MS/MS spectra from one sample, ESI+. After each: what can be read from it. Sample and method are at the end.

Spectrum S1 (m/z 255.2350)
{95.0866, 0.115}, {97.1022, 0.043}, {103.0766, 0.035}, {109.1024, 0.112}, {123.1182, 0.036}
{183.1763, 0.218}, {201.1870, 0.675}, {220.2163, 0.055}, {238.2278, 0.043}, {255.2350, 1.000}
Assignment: Composition C16H31O2+; not identified further. Eluted at 1531 s.
Peak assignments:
m/z 95.0866 C7H11+ (loss of C9H20O2)
m/z 97.1022 C7H13+ (loss of C9H18O2)
m/z 103.0766 C5H11O2+ (loss of C11H20)
m/z 109.1024 C8H13+ (loss of C8H18O2)
m/z 123.1182 C9H15+ (loss of C7H16O2)
m/z 183.1763 C12H23O+ (loss of C4H8O)
m/z 201.1870 C12H25O2+ (loss of C4H6)
m/z 255.2350 C16H31O2+ precursor

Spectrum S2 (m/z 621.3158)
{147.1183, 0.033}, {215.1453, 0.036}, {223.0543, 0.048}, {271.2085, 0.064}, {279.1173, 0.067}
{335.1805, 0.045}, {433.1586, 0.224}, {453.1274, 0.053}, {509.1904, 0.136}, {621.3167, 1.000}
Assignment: Ion C33H51O7P2+, likely [M+H]+ of C33H50O7P2; structure open. Eluted at 1564 s.
Chance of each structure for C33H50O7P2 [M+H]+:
0.30 CC(C)(C)c1ccc(OP2OCC3(CO2)COP(=O)(Oc2ccc(C(C)(C)C)cc2C(C)(C)C)OC3)c(C(C)(C)C)c1
0.04 CC(C)(C)c1ccc(OP2(=O)OCC3(CO2)COP(=O)(c2ccc(C(C)(C)C)cc2C(C)(C)C)OC3)c(C(C)(C)C)c1 (in silico)
0.66 something else
Peak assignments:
m/z 147.1183 C11H15+
m/z 215.1453 C15H19O+
m/z 223.0543 C11H12O3P+
m/z 271.2085 C19H27O+
m/z 279.1173 C15H20O3P+
m/z 433.1586 C19H31O7P2+ (loss of C14H20)
m/z 453.1274 C21H27O7P2+ (loss of C12H24)
m/z 509.1904 C25H35O7P2+ (loss of C8H16)
m/z 621.3167 C33H51O7P2+ precursor

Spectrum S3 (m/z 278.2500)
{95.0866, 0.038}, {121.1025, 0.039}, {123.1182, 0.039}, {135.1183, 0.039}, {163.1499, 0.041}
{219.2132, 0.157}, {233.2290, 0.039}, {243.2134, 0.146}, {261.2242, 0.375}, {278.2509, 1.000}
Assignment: Composition C18H32NO+; not identified further. Eluted at 1589 s.
Peak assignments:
m/z 95.0866 C7H11+ (loss of C11H21NO)
m/z 121.1025 C9H13+ (loss of C9H19NO)
m/z 123.1182 C9H15+ (loss of C9H17NO)
m/z 135.1183 C10H15+ (loss of C8H17NO)
m/z 163.1499 C12H19+ (loss of C6H13NO)
m/z 219.2132 C16H27+ (loss of C2H5NO)
m/z 233.2290 C17H29+ (loss of CH3NO)
m/z 243.2134 C18H27+ (loss of H2O + NH3)
m/z 261.2242 C18H29O+ (loss of NH3)
m/z 278.2509 C18H32NO+ precursor

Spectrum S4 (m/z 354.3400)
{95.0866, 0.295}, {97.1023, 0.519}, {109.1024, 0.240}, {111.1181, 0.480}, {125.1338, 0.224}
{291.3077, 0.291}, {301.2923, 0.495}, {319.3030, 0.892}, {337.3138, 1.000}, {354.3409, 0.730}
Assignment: Ion C22H44NO2+, likely [M+NH4]+ of C22H40O2; structure open. Eluted at 1623 s.
Peak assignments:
m/z 95.0866 C7H11+
m/z 97.1023 C7H13+
m/z 109.1024 C8H13+
m/z 111.1181 C8H15+
m/z 125.1338 C9H17+
m/z 291.3077 C21H39+ (loss of CH5NO2)
m/z 301.2923 C22H37+ (loss of 2 H2O + NH3)
m/z 319.3030 C22H39O+ (loss of H2O + NH3)
m/z 337.3138 C22H41O2+ (loss of NH3)
m/z 354.3409 C22H44NO2+ precursor

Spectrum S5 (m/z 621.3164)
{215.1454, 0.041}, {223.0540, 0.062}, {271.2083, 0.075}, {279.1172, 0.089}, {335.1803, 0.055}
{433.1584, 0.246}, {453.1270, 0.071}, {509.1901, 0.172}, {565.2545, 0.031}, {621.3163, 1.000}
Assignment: Ion C33H51O7P2+, likely [M+H]+ of C33H50O7P2; structure open. Eluted at 1630 s.
Chance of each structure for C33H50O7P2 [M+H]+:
0.30 CC(C)(C)c1ccc(OP2OCC3(CO2)COP(=O)(Oc2ccc(C(C)(C)C)cc2C(C)(C)C)OC3)c(C(C)(C)C)c1
0.04 CC(C)(C)c1ccc(OP2(=O)OCC3(CO2)COP(=O)(c2ccc(C(C)(C)C)cc2C(C)(C)C)OC3)c(C(C)(C)C)c1 (in silico)
0.66 something else
Peak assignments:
m/z 215.1454 C15H19O+
m/z 223.0540 C11H12O3P+
m/z 271.2083 C19H27O+
m/z 433.1584 C19H31O7P2+ (loss of C14H20)
m/z 453.1270 C21H27O7P2+ (loss of C12H24)
m/z 509.1901 C25H35O7P2+ (loss of C8H16)
m/z 565.2545 C29H43O7P2+ (loss of C4H8)
m/z 621.3163 C33H51O7P2+ precursor

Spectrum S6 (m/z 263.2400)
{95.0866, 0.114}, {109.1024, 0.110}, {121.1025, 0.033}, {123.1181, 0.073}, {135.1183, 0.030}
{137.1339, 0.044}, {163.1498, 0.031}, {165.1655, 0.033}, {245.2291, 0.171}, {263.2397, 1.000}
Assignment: Composition C18H31O+; not identified further. Eluted at 1682 s.
Peak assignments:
m/z 95.0866 C7H11+ (loss of C11H20O)
m/z 109.1024 C8H13+ (loss of C10H18O)
m/z 121.1025 C9H13+ (loss of C9H18O)
m/z 123.1181 C9H15+ (loss of C9H16O)
m/z 135.1183 C10H15+ (loss of C8H16O)
m/z 137.1339 C10H17+ (loss of C8H14O)
m/z 163.1498 C12H19+ (loss of C6H12O)
m/z 165.1655 C12H21+ (loss of C6H10O)
m/z 245.2291 C18H29+ (loss of H2O)
m/z 263.2397 C18H31O+ precursor

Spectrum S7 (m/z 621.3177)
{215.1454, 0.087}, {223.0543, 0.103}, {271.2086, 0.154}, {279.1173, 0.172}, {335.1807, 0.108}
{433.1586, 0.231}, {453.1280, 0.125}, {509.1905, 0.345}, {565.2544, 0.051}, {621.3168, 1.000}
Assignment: Ion C33H51O7P2+, likely [M+H]+ of C33H50O7P2; structure open. Class: Benzene and substituted derivatives. Eluted at 1695 s.
Chance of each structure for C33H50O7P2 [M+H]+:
0.30 CC(C)(C)c1ccc(OP2OCC3(CO2)COP(=O)(Oc2ccc(C(C)(C)C)cc2C(C)(C)C)OC3)c(C(C)(C)C)c1
0.04 CC(C)(C)c1ccc(OP2(=O)OCC3(CO2)COP(=O)(c2ccc(C(C)(C)C)cc2C(C)(C)C)OC3)c(C(C)(C)C)c1 (in silico)
0.66 something else
Peak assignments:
m/z 215.1454 C15H19O+
m/z 223.0543 C11H12O3P+
m/z 271.2086 C19H27O+
m/z 279.1173 C15H20O3P+
m/z 433.1586 C19H31O7P2+ (loss of C14H20)
m/z 453.1280 C21H27O7P2+ (loss of C12H24)
m/z 509.1905 C25H35O7P2+ (loss of C8H16)
m/z 565.2544 C29H43O7P2+ (loss of C4H8)
m/z 621.3168 C33H51O7P2+ precursor

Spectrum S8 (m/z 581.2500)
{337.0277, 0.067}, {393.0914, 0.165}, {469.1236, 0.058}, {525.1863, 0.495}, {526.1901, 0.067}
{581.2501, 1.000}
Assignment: Not annotated. Eluted at 1701 s.

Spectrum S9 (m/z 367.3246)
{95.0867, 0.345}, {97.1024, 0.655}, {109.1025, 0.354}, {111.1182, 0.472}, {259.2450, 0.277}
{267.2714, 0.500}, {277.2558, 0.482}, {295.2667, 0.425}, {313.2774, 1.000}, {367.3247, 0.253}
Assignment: Level 4: C23H43O3+. Eluted at 1710 s.
Peak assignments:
m/z 95.0867 C7H11+
m/z 97.1024 C7H13+
m/z 109.1025 C8H13+
m/z 111.1182 C8H15+
m/z 267.2714 C18H35O+ (loss of C5H8O2)
m/z 277.2558 C19H33O+ (loss of C4H10O2)
m/z 295.2667 C19H35O2+ (loss of C4H8O)
m/z 313.2774 C19H37O3+ (loss of C4H6)
m/z 367.3247 C23H43O3+ precursor

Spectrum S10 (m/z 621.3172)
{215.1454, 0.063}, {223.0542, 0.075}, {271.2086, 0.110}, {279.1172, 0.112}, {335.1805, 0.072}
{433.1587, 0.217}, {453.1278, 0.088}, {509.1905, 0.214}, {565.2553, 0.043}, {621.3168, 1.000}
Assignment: Ion C33H51O7P2+, likely [M+H]+ of C33H50O7P2; structure open. Eluted at 1759 s.
Chance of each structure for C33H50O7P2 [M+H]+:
0.30 CC(C)(C)c1ccc(OP2OCC3(CO2)COP(=O)(Oc2ccc(C(C)(C)C)cc2C(C)(C)C)OC3)c(C(C)(C)C)c1
0.04 CC(C)(C)c1ccc(OP2(=O)OCC3(CO2)COP(=O)(c2ccc(C(C)(C)C)cc2C(C)(C)C)OC3)c(C(C)(C)C)c1 (in silico)
0.66 something else
Peak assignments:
m/z 215.1454 C15H19O+
m/z 223.0542 C11H12O3P+
m/z 271.2086 C19H27O+
m/z 279.1172 C15H20O3P+
m/z 433.1587 C19H31O7P2+ (loss of C14H20)
m/z 453.1278 C21H27O7P2+ (loss of C12H24)
m/z 509.1905 C25H35O7P2+ (loss of C8H16)
m/z 565.2553 C29H43O7P2+ (loss of C4H8)
m/z 621.3168 C33H51O7P2+ precursor

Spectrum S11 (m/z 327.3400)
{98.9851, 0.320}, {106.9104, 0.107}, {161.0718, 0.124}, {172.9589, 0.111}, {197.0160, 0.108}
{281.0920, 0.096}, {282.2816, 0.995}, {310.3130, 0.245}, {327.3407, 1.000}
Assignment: Composition C20H43N2O+; not identified further. Eluted at 1850 s.
Chance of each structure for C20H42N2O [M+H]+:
0.14 N-[2-(dimethylamino)ethyl]hexadecanamide, CCCCCCCCCCCCCCCC(=O)NCCN(C)C
0.86 something else
Peak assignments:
m/z 282.2816 C18H36NO+ (loss of C2H7N)
m/z 310.3130 C20H40NO+ (loss of NH3)
m/z 327.3407 C20H43N2O+ precursor

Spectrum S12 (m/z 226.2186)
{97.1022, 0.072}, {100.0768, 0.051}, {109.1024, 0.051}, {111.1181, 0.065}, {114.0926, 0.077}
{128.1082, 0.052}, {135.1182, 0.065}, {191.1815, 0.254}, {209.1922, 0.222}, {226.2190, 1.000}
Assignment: Composition C14H28NO+; not identified further. Eluted at 1880 s.
Peak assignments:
m/z 97.1022 C7H13+ (loss of C7H15NO)
m/z 100.0768 C5H10NO+ (loss of C9H18)
m/z 109.1024 C8H13+ (loss of C6H15NO)
m/z 111.1181 C8H15+ (loss of C6H13NO)
m/z 114.0926 C6H12NO+ (loss of C8H16)
m/z 128.1082 C7H14NO+ (loss of C7H14)
m/z 191.1815 C14H23+ (loss of H2O + NH3)
m/z 209.1922 C14H25O+ (loss of NH3)
m/z 226.2190 C14H28NO+ precursor

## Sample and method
Source: Mus musculus
Instrument: LTQ Orbitrap Velos
Preparation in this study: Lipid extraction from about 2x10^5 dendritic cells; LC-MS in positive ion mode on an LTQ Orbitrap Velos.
Run details: time: 4 h; material: dendritic cells; treatment: mock inoculum; method: lipidomics, positive mode, LTQ Orbitrap Velos
Title: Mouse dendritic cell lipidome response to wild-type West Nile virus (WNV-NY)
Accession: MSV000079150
